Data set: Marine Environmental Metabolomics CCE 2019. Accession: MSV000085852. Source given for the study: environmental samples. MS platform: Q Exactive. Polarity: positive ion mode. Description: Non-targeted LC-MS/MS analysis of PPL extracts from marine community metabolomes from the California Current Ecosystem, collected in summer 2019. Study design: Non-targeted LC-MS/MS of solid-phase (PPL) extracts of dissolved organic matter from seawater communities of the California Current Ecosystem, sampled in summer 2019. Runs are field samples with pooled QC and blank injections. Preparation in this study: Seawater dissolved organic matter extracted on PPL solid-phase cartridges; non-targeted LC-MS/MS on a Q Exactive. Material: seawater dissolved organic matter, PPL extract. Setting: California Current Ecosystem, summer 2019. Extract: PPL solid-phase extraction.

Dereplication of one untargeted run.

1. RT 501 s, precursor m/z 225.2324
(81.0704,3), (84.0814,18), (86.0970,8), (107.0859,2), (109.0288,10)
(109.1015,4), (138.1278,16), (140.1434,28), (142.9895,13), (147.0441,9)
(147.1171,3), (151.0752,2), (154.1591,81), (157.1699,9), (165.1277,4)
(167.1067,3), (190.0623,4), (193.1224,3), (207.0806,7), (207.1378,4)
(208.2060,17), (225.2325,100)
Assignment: C14H29N2+; most likely C14H28N2 as [M+H]+. No structure assigned.
Assigned peaks: 84.0814 = C5H10N+ loss of C9H19N; 86.0970 = C5H12N+ loss of C9H17N; 109.1015 = C8H13+ loss of C6H16N2; 138.1278 = C9H16N+ loss of C5H13N; 140.1434 = C9H18N+ loss of C5H11N; 154.1591 = C10H20N+ loss of C4H9N; 157.1699 = C9H21N2+ loss of C5H8; 208.2060 = C14H26N+ loss of NH3; 225.2325 = C14H29N2+ precursor

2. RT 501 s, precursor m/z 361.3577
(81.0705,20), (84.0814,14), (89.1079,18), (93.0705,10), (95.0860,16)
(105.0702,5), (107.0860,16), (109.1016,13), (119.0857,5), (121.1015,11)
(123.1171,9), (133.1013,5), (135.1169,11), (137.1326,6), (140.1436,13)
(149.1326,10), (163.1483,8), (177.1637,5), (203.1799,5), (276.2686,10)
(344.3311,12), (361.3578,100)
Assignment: Best ion formula, uncertain: C24H45N2+.
Assigned peaks: 81.0705 = C6H9+; 84.0814 = C5H10N+; 89.1079 = C4H13N2+; 93.0705 = C7H9+; 95.0860 = C7H11+; 105.0702 = C8H9+; 107.0860 = C8H11+; 109.1016 = C8H13+; 119.0857 = C9H11+; 123.1171 = C9H15+; 135.1169 = C10H15+; 137.1326 = C10H17+; 140.1436 = C9H18N+; 149.1326 = C11H17+; 163.1483 = C12H19+ loss of C12H26N2; 177.1637 = C13H21+ loss of C11H24N2; 203.1799 = C15H23+ loss of C9H22N2; 276.2686 = C19H34N+ loss of C5H11N; 344.3311 = C24H42N+ loss of NH3; 361.3578 = C24H45N2+ precursor

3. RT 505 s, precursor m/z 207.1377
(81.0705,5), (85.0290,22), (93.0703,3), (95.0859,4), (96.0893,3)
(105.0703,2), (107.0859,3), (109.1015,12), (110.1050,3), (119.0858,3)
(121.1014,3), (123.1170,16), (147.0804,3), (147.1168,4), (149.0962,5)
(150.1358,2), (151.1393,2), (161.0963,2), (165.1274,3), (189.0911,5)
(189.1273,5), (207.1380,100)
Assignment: The ion is C13H19O2+.
Assigned peaks: 81.0705 = C6H9+ loss of C7H10O2; 85.0290 = C4H5O2+ loss of C9H14; 93.0703 = C7H9+ loss of C6H10O2; 95.0859 = C7H11+ loss of C6H8O2; 105.0703 = C8H9+ loss of C5H10O2; 107.0859 = C8H11+ loss of C5H8O2; 109.1015 = C8H13+ loss of C5H6O2; 119.0858 = C9H11+ loss of C4H8O2; 123.1170 = C9H15+ loss of C4H4O2; 147.0804 = C10H11O+ loss of C3H8O; 147.1168 = C11H15+ loss of C2H4O2; 149.0962 = C10H13O+ loss of C3H6O; 161.0963 = C11H13O+ loss of C2H6O; 165.1274 = C11H17O+ loss of C2H2O; 189.1273 = C13H17O+ loss of H2O; 207.1380 = C13H19O2+ precursor

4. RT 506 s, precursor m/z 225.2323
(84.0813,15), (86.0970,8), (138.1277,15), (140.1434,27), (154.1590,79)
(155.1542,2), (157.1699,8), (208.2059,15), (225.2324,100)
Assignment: C14H29N2+; most likely C14H28N2 as [M+H]+. No structure assigned.
Assigned peaks: 84.0813 = C5H10N+ loss of C9H19N; 86.0970 = C5H12N+ loss of C9H17N; 138.1277 = C9H16N+ loss of C5H13N; 140.1434 = C9H18N+ loss of C5H11N; 154.1590 = C10H20N+ loss of C4H9N; 157.1699 = C9H21N2+ loss of C5H8; 208.2059 = C14H26N+ loss of NH3; 225.2324 = C14H29N2+ precursor

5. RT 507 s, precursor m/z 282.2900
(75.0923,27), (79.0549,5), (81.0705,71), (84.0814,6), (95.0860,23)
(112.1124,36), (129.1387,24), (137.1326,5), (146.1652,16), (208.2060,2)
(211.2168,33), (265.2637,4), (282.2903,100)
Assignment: C17H36N3+; most likely C17H35N3 as [M+H]+. No structure assigned.
Assigned peaks: 75.0923 = C3H11N2+; 79.0549 = C6H7+; 81.0705 = C6H9+; 84.0814 = C5H10N+ loss of C12H26N2; 95.0860 = C7H11+ loss of C10H25N3; 112.1124 = C7H14N+ loss of C10H22N2; 129.1387 = C7H17N2+ loss of C10H19N; 137.1326 = C10H17+ loss of C7H19N3; 146.1652 = C7H20N3+ loss of C10H16; 211.2168 = C13H27N2+ loss of C4H9N; 265.2637 = C17H33N2+ loss of NH3; 282.2903 = C17H36N3+ precursor
Ranked candidates for C17H35N3 [M+H]+: CC(C)=CCCC(C)=CCNCCCNCCCCN (in silico) 8%; CC(C)=CCCC(C)=CCNCCCCNCCCN (in silico) 6%; something else 86%

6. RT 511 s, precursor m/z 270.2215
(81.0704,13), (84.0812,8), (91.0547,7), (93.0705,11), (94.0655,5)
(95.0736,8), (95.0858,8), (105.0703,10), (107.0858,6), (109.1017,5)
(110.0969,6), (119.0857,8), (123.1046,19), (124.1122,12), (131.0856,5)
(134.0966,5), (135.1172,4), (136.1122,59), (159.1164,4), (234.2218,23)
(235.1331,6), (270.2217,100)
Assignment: The ion is C19H28N+.
Assigned peaks: 81.0704 = C6H9+ loss of C13H19N; 84.0812 = C5H10N+ loss of C14H18; 91.0547 = C7H7+ loss of C12H21N; 93.0705 = C7H9+ loss of C12H19N; 94.0655 = C6H8N+ loss of C13H20; 95.0858 = C7H11+ loss of C12H17N; 105.0703 = C8H9+ loss of C11H19N; 107.0858 = C8H11+ loss of C11H17N; 109.1017 = C8H13+ loss of C11H15N; 110.0969 = C7H12N+ loss of C12H16; 119.0857 = C9H11+ loss of C10H17N; 124.1122 = C8H14N+ loss of C11H14; 131.0856 = C10H11+ loss of C9H17N; 134.0966 = C9H12N+ loss of C10H16; 135.1172 = C10H15+ loss of C9H13N; 136.1122 = C9H14N+ loss of C10H14; 159.1164 = C12H15+ loss of C7H13N; 270.2217 = C19H28N+ precursor

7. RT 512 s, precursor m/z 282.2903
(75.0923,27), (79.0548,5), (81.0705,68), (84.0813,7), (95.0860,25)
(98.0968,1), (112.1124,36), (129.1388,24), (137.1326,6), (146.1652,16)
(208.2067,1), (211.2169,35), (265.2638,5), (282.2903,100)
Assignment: The ion is C17H36N3+.
Assigned peaks: 75.0923 = C3H11N2+; 79.0548 = C6H7+; 81.0705 = C6H9+; 84.0813 = C5H10N+ loss of C12H26N2; 95.0860 = C7H11+ loss of C10H25N3; 112.1124 = C7H14N+ loss of C10H22N2; 129.1388 = C7H17N2+ loss of C10H19N; 137.1326 = C10H17+ loss of C7H19N3; 146.1652 = C7H20N3+ loss of C10H16; 211.2169 = C13H27N2+ loss of C4H9N; 265.2638 = C17H33N2+ loss of NH3; 282.2903 = C17H36N3+ precursor

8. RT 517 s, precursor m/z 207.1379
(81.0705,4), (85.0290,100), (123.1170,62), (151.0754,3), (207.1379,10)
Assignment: The ion is C13H19O2+.
Assigned peaks: 81.0705 = C6H9+ loss of C7H10O2; 85.0290 = C4H5O2+ loss of C9H14; 123.1170 = C9H15+ loss of C4H4O2; 207.1379 = C13H19O2+ precursor

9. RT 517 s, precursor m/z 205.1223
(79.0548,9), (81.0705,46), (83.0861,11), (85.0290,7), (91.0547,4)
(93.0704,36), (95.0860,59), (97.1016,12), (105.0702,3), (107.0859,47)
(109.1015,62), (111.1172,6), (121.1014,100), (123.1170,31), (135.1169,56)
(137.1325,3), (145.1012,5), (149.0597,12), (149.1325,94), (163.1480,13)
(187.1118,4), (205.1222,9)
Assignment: The ion is C13H17O2+.
Assigned peaks: 79.0548 = C6H7+ loss of C7H10O2; 81.0705 = C6H9+ loss of C7H8O2; 83.0861 = C6H11+ loss of C7H6O2; 85.0290 = C4H5O2+ loss of C9H12; 93.0704 = C7H9+ loss of C6H8O2; 95.0860 = C7H11+ loss of C6H6O2; 97.1016 = C7H13+ loss of C6H4O2; 107.0859 = C8H11+ loss of C5H6O2; 109.1015 = C8H13+ loss of C5H4O2; 123.1170 = C9H15+ loss of C4H2O2; 135.1169 = C10H15+ loss of C3H2O2; 149.0597 = C9H9O2+ loss of C4H8; 149.1325 = C11H17+ loss of C2O2; 205.1222 = C13H17O2+ precursor

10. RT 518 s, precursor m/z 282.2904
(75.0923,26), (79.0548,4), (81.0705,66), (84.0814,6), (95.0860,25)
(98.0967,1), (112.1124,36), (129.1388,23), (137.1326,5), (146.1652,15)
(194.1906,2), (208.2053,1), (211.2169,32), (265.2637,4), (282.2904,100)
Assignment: C17H36N3+; most likely C17H35N3 as [M+H]+. No structure assigned.
Assigned peaks: 75.0923 = C3H11N2+; 79.0548 = C6H7+; 81.0705 = C6H9+; 84.0814 = C5H10N+ loss of C12H26N2; 95.0860 = C7H11+ loss of C10H25N3; 112.1124 = C7H14N+ loss of C10H22N2; 129.1388 = C7H17N2+ loss of C10H19N; 137.1326 = C10H17+ loss of C7H19N3; 146.1652 = C7H20N3+ loss of C10H16; 211.2169 = C13H27N2+ loss of C4H9N; 265.2637 = C17H33N2+ loss of NH3; 282.2904 = C17H36N3+ precursor
Ranked candidates for C17H35N3 [M+H]+: CC(C)=CCCC(C)=CCNCCCNCCCCN (in silico) 8%; CC(C)=CCCC(C)=CCNCCCCNCCCN (in silico) 6%; something else 86%

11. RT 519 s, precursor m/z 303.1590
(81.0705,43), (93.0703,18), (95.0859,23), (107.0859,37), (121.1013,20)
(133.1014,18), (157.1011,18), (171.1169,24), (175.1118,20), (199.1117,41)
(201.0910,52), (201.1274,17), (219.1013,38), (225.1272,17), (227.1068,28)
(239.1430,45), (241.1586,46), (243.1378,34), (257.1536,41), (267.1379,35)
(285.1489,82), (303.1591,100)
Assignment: The ion is C18H23O4+.
Assigned peaks: 81.0705 = C6H9+; 93.0703 = C7H9+; 95.0859 = C7H11+; 107.0859 = C8H11+ loss of C10H12O4; 157.1011 = C12H13+ loss of C6H10O4; 171.1169 = C13H15+ loss of C5H8O4; 175.1118 = C12H15O+ loss of C6H8O3; 199.1117 = C14H15O+ loss of C4H8O3; 201.0910 = C13H13O2+ loss of C5H10O2; 201.1274 = C14H17O+ loss of C4H6O3; 219.1013 = C13H15O3+ loss of C5H8O; 225.1272 = C16H17O+ loss of C2H6O3; 227.1068 = C15H15O2+ loss of C3H8O2; 239.1430 = C17H19O+ loss of CH2O2 + H2O; 241.1586 = C17H21O+ loss of CH2O3; 243.1378 = C16H19O2+ loss of C2H4O2; 257.1536 = C17H21O2+ loss of CH2O2; 267.1379 = C18H19O2+ loss of 2 H2O; 285.1489 = C18H21O3+ loss of H2O; 303.1591 = C18H23O4+ precursor

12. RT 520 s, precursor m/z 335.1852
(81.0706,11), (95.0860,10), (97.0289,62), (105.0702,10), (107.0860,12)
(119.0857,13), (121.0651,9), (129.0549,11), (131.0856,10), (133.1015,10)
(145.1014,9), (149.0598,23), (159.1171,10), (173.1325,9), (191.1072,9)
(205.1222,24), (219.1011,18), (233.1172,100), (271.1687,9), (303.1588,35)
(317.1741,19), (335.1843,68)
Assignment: The ion is C19H27O5+.
Assigned peaks: 81.0706 = C6H9+; 95.0860 = C7H11+; 97.0289 = C5H5O2+; 105.0702 = C8H9+; 107.0860 = C8H11+; 119.0857 = C9H11+; 121.0651 = C8H9O+; 129.0549 = C6H9O3+; 131.0856 = C10H11+; 149.0598 = C9H9O2+ loss of C10H18O3; 159.1171 = C12H15+ loss of C7H12O5; 173.1325 = C13H17+ loss of C6H10O5; 191.1072 = C12H15O2+ loss of C7H12O3; 205.1222 = C13H17O2+ loss of C6H10O3; 233.1172 = C14H17O3+ loss of C5H10O2; 335.1843 = C19H27O5+ precursor

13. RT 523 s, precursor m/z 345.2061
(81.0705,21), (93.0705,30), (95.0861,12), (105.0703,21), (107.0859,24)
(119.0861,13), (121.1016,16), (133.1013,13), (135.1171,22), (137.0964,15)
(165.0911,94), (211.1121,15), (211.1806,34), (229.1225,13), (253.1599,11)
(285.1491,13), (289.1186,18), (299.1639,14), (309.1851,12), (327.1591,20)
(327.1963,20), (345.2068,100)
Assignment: The ion is C21H29O4+.
Assigned peaks: 81.0705 = C6H9+; 93.0705 = C7H9+; 95.0861 = C7H11+; 105.0703 = C8H9+; 107.0859 = C8H11+; 119.0861 = C9H11+; 135.1171 = C10H15+; 137.0964 = C9H13O+; 165.0911 = C10H13O2+ loss of C11H16O2; 211.1121 = C15H15O+ loss of C6H14O3; 229.1225 = C15H17O2+ loss of C6H12O2; 253.1599 = C18H21O+ loss of C3H8O3; 285.1491 = C18H21O3+ loss of C3H8O; 309.1851 = C21H25O2+ loss of 2 H2O; 327.1963 = C21H27O3+ loss of H2O; 345.2068 = C21H29O4+ precursor

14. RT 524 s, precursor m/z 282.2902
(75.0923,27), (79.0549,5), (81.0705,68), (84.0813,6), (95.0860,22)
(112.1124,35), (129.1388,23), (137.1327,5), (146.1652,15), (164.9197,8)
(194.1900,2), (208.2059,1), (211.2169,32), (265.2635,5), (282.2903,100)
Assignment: C17H36N3+; most likely C17H35N3 as [M+H]+. No structure assigned.
Assigned peaks: 75.0923 = C3H11N2+; 79.0549 = C6H7+; 81.0705 = C6H9+; 84.0813 = C5H10N+ loss of C12H26N2; 95.0860 = C7H11+ loss of C10H25N3; 112.1124 = C7H14N+ loss of C10H22N2; 129.1388 = C7H17N2+ loss of C10H19N; 137.1327 = C10H17+ loss of C7H19N3; 146.1652 = C7H20N3+ loss of C10H16; 211.2169 = C13H27N2+ loss of C4H9N; 282.2903 = C17H36N3+ precursor
Ranked candidates for C17H35N3 [M+H]+: CC(C)=CCCC(C)=CCNCCCNCCCCN (in silico) 8%; CC(C)=CCCC(C)=CCNCCCCNCCCN (in silico) 6%; something else 86%

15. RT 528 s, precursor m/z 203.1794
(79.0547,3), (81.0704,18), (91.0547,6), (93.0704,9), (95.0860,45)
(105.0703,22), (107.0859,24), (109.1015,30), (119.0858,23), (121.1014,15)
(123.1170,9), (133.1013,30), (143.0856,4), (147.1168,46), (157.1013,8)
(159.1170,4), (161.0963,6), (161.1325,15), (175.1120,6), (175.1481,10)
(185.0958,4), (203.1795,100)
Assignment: The ion is C15H23+.
Assigned peaks: 79.0547 = C6H7+ loss of C9H16; 81.0704 = C6H9+ loss of C9H14; 91.0547 = C7H7+ loss of C8H16; 93.0704 = C7H9+ loss of C8H14; 95.0860 = C7H11+ loss of C8H12; 105.0703 = C8H9+ loss of C7H14; 107.0859 = C8H11+ loss of C7H12; 109.1015 = C8H13+ loss of C7H10; 119.0858 = C9H11+ loss of C6H12; 123.1170 = C9H15+ loss of C6H8; 147.1168 = C11H15+ loss of C4H8; 159.1170 = C12H15+ loss of C3H8; 161.1325 = C12H17+ loss of C3H6; 175.1481 = C13H19+ loss of C2H4; 203.1795 = C15H23+ precursor

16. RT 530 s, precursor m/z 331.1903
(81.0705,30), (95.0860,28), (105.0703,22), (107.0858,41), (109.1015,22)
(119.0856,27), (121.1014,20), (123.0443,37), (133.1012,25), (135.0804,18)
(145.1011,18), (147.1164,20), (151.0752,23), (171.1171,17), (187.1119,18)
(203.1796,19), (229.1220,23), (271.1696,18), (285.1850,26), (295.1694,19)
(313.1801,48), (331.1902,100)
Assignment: Formula only (level 4): ion C20H27O4+; adduct uncertain.
Assigned peaks: 81.0705 = C6H9+; 95.0860 = C7H11+; 105.0703 = C8H9+; 107.0858 = C8H11+; 109.1015 = C8H13+; 119.0856 = C9H11+; 123.0443 = C7H7O2+; 135.0804 = C9H11O+ loss of C11H16O3; 147.1164 = C11H15+ loss of C9H12O4; 151.0752 = C9H11O2+ loss of C11H16O2; 171.1171 = C13H15+ loss of C7H12O4; 187.1119 = C13H15O+ loss of C7H12O3; 203.1796 = C15H23+ loss of C5H4O4; 229.1220 = C15H17O2+ loss of C5H10O2; 271.1696 = C18H23O2+ loss of C2H4O2; 285.1850 = C19H25O2+ loss of CH2O2; 295.1694 = C20H23O2+ loss of 2 H2O; 313.1801 = C20H25O3+ loss of H2O; 331.1902 = C20H27O4+ precursor

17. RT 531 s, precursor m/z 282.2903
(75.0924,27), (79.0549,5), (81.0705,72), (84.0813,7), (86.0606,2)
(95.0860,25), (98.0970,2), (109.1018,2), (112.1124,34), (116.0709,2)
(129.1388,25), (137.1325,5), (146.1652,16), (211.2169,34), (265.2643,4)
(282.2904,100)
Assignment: C17H36N3+; most likely C17H35N3 as [M+H]+. No structure assigned.
Assigned peaks: 75.0924 = C3H11N2+; 79.0549 = C6H7+; 81.0705 = C6H9+; 84.0813 = C5H10N+ loss of C12H26N2; 95.0860 = C7H11+ loss of C10H25N3; 112.1124 = C7H14N+ loss of C10H22N2; 129.1388 = C7H17N2+ loss of C10H19N; 137.1325 = C10H17+ loss of C7H19N3; 146.1652 = C7H20N3+ loss of C10H16; 211.2169 = C13H27N2+ loss of C4H9N; 265.2643 = C17H33N2+ loss of NH3; 282.2904 = C17H36N3+ precursor
Ranked candidates for C17H35N3 [M+H]+: CC(C)=CCCC(C)=CCNCCCNCCCCN (in silico) 8%; CC(C)=CCCC(C)=CCNCCCCNCCCN (in silico) 6%; something else 86%

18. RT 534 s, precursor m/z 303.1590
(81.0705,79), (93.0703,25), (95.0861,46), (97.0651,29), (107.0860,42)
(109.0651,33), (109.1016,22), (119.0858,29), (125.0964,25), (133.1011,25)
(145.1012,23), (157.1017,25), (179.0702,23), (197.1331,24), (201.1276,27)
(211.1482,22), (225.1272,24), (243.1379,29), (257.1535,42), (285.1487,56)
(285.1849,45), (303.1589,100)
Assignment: The ion is C18H23O4+.
Assigned peaks: 81.0705 = C6H9+; 93.0703 = C7H9+; 95.0861 = C7H11+; 97.0651 = C6H9O+; 107.0860 = C8H11+ loss of C10H12O4; 109.0651 = C7H9O+ loss of C11H14O3; 109.1016 = C8H13+ loss of C10H10O4; 119.0858 = C9H11+ loss of C9H12O4; 125.0964 = C8H13O+ loss of C10H10O3; 157.1017 = C12H13+ loss of C6H10O4; 179.0702 = C10H11O3+ loss of C8H12O; 197.1331 = C15H17+ loss of C3H6O4; 201.1276 = C14H17O+ loss of C4H6O3; 211.1482 = C16H19+ loss of C2H4O4; 225.1272 = C16H17O+ loss of C2H6O3; 243.1379 = C16H19O2+ loss of C2H4O2; 257.1535 = C17H21O2+ loss of CH2O2; 285.1487 = C18H21O3+ loss of H2O; 303.1589 = C18H23O4+ precursor

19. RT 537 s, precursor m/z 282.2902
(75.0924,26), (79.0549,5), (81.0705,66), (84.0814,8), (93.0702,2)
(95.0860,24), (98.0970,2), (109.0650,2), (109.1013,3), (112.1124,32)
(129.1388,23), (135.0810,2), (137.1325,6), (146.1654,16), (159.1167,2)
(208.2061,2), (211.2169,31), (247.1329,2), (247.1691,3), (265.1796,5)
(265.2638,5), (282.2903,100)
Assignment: C17H36N3+; most likely C17H35N3 as [M+H]+. No structure assigned.
Assigned peaks: 75.0924 = C3H11N2+; 79.0549 = C6H7+; 81.0705 = C6H9+; 84.0814 = C5H10N+ loss of C12H26N2; 95.0860 = C7H11+ loss of C10H25N3; 109.1013 = C8H13+ loss of C9H23N3; 112.1124 = C7H14N+ loss of C10H22N2; 129.1388 = C7H17N2+ loss of C10H19N; 137.1325 = C10H17+ loss of C7H19N3; 146.1654 = C7H20N3+ loss of C10H16; 211.2169 = C13H27N2+ loss of C4H9N; 265.2638 = C17H33N2+ loss of NH3; 282.2903 = C17H36N3+ precursor
Ranked candidates for C17H35N3 [M+H]+: CC(C)=CCCC(C)=CCNCCCNCCCCN (in silico) 8%; CC(C)=CCCC(C)=CCNCCCCNCCCN (in silico) 6%; something else 86%

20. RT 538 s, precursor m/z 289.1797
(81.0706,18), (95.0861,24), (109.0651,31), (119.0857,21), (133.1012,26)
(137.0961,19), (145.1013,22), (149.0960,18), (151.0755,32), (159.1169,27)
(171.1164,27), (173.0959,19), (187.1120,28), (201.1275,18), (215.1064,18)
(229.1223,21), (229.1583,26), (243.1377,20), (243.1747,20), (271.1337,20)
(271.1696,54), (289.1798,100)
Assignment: The ion is C18H25O3+.
Assigned peaks: 81.0706 = C6H9+; 95.0861 = C7H11+ loss of C11H14O3; 109.0651 = C7H9O+ loss of C11H16O2; 119.0857 = C9H11+ loss of C9H14O3; 137.0961 = C9H13O+ loss of C9H12O2; 149.0960 = C10H13O+ loss of C8H12O2; 151.0755 = C9H11O2+ loss of C9H14O; 159.1169 = C12H15+ loss of C6H10O3; 171.1164 = C13H15+ loss of C5H10O3; 173.0959 = C12H13O+ loss of C6H12O2; 187.1120 = C13H15O+ loss of C5H10O2; 201.1275 = C14H17O+ loss of C4H8O2; 215.1064 = C14H15O2+ loss of C4H10O; 229.1223 = C15H17O2+ loss of C3H8O; 243.1377 = C16H19O2+ loss of C2H6O; 243.1747 = C17H23O+ loss of CH2O2; 271.1696 = C18H23O2+ loss of H2O; 289.1798 = C18H25O3+ precursor

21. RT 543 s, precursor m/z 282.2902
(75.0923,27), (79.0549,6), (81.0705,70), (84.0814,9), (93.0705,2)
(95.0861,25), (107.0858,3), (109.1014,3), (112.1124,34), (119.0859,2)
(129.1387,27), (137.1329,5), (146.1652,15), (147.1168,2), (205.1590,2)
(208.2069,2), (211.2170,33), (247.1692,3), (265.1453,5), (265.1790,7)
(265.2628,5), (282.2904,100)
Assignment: C17H36N3+; most likely C17H35N3 as [M+H]+. No structure assigned.
Assigned peaks: 75.0923 = C3H11N2+; 79.0549 = C6H7+; 81.0705 = C6H9+; 84.0814 = C5H10N+ loss of C12H26N2; 95.0861 = C7H11+ loss of C10H25N3; 109.1014 = C8H13+ loss of C9H23N3; 112.1124 = C7H14N+ loss of C10H22N2; 129.1387 = C7H17N2+ loss of C10H19N; 137.1329 = C10H17+ loss of C7H19N3; 146.1652 = C7H20N3+ loss of C10H16; 211.2170 = C13H27N2+ loss of C4H9N; 282.2904 = C17H36N3+ precursor
Ranked candidates for C17H35N3 [M+H]+: CC(C)=CCCC(C)=CCNCCCNCCCCN (in silico) 8%; CC(C)=CCCC(C)=CCNCCCCNCCCN (in silico) 6%; something else 86%

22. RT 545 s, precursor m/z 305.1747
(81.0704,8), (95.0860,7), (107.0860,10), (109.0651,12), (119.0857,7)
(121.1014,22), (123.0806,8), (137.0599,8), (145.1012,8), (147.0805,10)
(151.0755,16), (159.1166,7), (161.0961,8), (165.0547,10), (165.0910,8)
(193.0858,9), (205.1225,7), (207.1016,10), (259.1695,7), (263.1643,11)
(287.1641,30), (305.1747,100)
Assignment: The ion is C18H25O4+.
Assigned peaks: 81.0704 = C6H9+; 95.0860 = C7H11+; 107.0860 = C8H11+ loss of C10H14O4; 109.0651 = C7H9O+ loss of C11H16O3; 119.0857 = C9H11+ loss of C9H14O4; 123.0806 = C8H11O+ loss of C10H14O3; 137.0599 = C8H9O2+ loss of C10H16O2; 147.0805 = C10H11O+ loss of C8H14O3; 151.0755 = C9H11O2+ loss of C9H14O2; 159.1166 = C12H15+ loss of C6H10O4; 161.0961 = C11H13O+ loss of C7H12O3; 165.0547 = C9H9O3+ loss of C9H16O; 165.0910 = C10H13O2+ loss of C8H12O2; 193.0858 = C11H13O3+ loss of C7H12O; 205.1225 = C13H17O2+ loss of C5H8O2; 207.1016 = C12H15O3+ loss of C6H10O; 259.1695 = C17H23O2+ loss of CH2O2; 263.1643 = C16H23O3+ loss of C2H2O; 287.1641 = C18H23O3+ loss of H2O; 305.1747 = C18H25O4+ precursor

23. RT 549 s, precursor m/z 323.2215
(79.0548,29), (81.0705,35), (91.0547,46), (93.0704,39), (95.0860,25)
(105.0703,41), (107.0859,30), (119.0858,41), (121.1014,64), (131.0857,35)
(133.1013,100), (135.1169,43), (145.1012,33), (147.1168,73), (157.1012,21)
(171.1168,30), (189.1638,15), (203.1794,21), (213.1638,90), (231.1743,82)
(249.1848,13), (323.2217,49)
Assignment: Level 3: related to the [M+H]+ ion of Dihydrotestosterone, CC12CCC3C(CCC4CC(=O)CCC43C)C1CCC2O, with +O2 (+31.9898 Da). Likely C19H30O4, observed as [M+H]+. Treat the relationship as a lead only.
Assigned peaks: 79.0548 = C6H7+; 81.0705 = C6H9+; 91.0547 = C7H7+; 93.0704 = C7H9+; 95.0860 = C7H11+; 105.0703 = C8H9+; 107.0859 = C8H11+; 119.0858 = C9H11+; 131.0857 = C10H11+ loss of C9H20O4; 135.1169 = C10H15+ loss of C9H16O4; 147.1168 = C11H15+ loss of C8H16O4; 157.1012 = C12H13+ loss of C7H18O4; 171.1168 = C13H15+ loss of C6H16O4; 189.1638 = C14H21+ loss of C5H10O4; 203.1794 = C15H23+ loss of C4H8O4; 213.1638 = C16H21+ loss of C3H10O4; 323.2217 = C19H31O4+ precursor

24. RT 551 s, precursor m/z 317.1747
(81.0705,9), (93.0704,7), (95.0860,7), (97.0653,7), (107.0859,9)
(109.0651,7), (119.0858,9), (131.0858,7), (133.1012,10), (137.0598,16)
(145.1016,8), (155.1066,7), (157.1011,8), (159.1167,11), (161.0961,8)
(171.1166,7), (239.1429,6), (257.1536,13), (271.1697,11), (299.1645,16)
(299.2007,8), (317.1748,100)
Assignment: Level 3: related to the [M+H]+ ion of adrenosterone, CC12CC(=O)C3C(CCC4=CC(=O)CCC43C)C1CCC2=O, with +O (+15.9949 Da). Formula C19H24O4, [M+H]+. The formula is firmer than the structure.
Assigned peaks: 81.0705 = C6H9+; 93.0704 = C7H9+; 95.0860 = C7H11+; 97.0653 = C6H9O+; 107.0859 = C8H11+; 109.0651 = C7H9O+; 119.0858 = C9H11+ loss of C10H14O4; 131.0858 = C10H11+ loss of C9H14O4; 137.0598 = C8H9O2+ loss of C11H16O2; 157.1011 = C12H13+ loss of C7H12O4; 159.1167 = C12H15+ loss of C7H10O4; 161.0961 = C11H13O+ loss of C8H12O3; 171.1166 = C13H15+ loss of C6H10O4; 239.1429 = C17H19O+ loss of C2H6O3; 257.1536 = C17H21O2+ loss of C2H4O2; 271.1697 = C18H23O2+ loss of CH2O2; 299.1645 = C19H23O3+ loss of H2O; 317.1748 = C19H25O4+ precursor

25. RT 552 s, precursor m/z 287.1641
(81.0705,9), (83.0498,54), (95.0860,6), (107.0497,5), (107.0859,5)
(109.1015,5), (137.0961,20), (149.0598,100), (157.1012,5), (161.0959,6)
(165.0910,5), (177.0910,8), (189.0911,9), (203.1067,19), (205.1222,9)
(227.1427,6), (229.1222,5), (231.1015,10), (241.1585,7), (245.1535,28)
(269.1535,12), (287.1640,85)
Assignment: The ion is C18H23O3+.
Assigned peaks: 81.0705 = C6H9+; 83.0498 = C5H7O+; 95.0860 = C7H11+ loss of C11H12O3; 107.0497 = C7H7O+ loss of C11H16O2; 107.0859 = C8H11+ loss of C10H12O3; 109.1015 = C8H13+ loss of C10H10O3; 137.0961 = C9H13O+ loss of C9H10O2; 149.0598 = C9H9O2+ loss of C9H14O; 157.1012 = C12H13+ loss of C6H10O3; 161.0959 = C11H13O+ loss of C7H10O2; 165.0910 = C10H13O2+ loss of C8H10O; 177.0910 = C11H13O2+ loss of C7H10O; 189.0911 = C12H13O2+ loss of C6H10O; 203.1067 = C13H15O2+ loss of C5H8O; 205.1222 = C13H17O2+ loss of C5H6O; 227.1427 = C16H19O+ loss of C2H4O2; 229.1222 = C15H17O2+ loss of C3H6O; 231.1015 = C14H15O3+ loss of C4H8; 241.1585 = C17H21O+ loss of CH2O2; 245.1535 = C16H21O2+ loss of C2H2O; 269.1535 = C18H21O2+ loss of H2O; 287.1640 = C18H23O3+ precursor
